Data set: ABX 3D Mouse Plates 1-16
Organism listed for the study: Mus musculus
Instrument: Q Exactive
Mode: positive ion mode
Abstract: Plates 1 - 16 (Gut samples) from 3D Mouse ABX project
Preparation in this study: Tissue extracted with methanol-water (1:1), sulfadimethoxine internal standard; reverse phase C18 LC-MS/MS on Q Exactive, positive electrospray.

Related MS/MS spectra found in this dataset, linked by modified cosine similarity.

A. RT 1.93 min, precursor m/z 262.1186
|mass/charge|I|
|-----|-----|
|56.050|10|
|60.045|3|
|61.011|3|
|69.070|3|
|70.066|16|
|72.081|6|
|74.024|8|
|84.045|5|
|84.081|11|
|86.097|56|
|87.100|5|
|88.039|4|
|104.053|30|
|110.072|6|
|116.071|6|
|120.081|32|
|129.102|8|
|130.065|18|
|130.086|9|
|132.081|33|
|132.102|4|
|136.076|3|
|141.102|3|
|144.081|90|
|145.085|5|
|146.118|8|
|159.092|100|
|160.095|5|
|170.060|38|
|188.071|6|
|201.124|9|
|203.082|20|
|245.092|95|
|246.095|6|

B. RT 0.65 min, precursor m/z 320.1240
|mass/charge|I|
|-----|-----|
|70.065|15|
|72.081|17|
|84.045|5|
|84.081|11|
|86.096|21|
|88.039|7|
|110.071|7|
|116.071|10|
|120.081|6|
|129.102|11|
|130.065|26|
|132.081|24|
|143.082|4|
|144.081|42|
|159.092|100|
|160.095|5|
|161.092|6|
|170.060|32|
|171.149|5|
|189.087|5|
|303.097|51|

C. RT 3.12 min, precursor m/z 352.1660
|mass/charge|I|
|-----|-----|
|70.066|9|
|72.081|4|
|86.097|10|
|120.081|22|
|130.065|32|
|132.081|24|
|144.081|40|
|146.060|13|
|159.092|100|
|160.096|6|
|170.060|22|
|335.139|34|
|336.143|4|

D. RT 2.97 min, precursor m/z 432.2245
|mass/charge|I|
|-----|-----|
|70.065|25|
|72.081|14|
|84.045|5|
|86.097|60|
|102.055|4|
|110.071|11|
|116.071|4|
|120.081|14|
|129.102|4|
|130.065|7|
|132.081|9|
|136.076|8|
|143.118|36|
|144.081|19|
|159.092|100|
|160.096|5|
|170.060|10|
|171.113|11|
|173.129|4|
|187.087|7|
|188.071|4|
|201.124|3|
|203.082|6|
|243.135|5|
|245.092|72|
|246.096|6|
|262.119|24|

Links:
B - A: 58.005 (+C2H2O2)
C - A: 90.047 (+C7H6)
D - A: 170.106 (+C8H14N2O2)

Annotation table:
A: Assigned ions: 245.092 C13H13N2O3+, 159.092 C10H11N2+. Level 3: C13H15N3O3 | [M+H]+ | Trp-gly or isomer | NC(Cc1c[nH]c2ccccc12)C(=O)NCC(=O)O. Class: Carboxylic acids and derivatives.
B: Composition C15H18N3O5+; not identified further. Class: Carboxylic acids and derivatives.
C: The precursor loses H3N (ammonia) to 335.139. Diagnostic: 159.092 tryptophan immonium, 130.065 indolylmethyl (quinolinium), 120.081 phenylalanine immonium. Trp-Phe, C20H21N3O3, [M+H]+, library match (level 2). SMILES NC(Cc1c[nH]c2ccccc12)C(=O)NC(Cc1ccccc1)C(=O)O
D: C21H30N5O5+; most likely C21H29N5O5 as [M+H]+. No structure assigned. Class: Polypeptides.
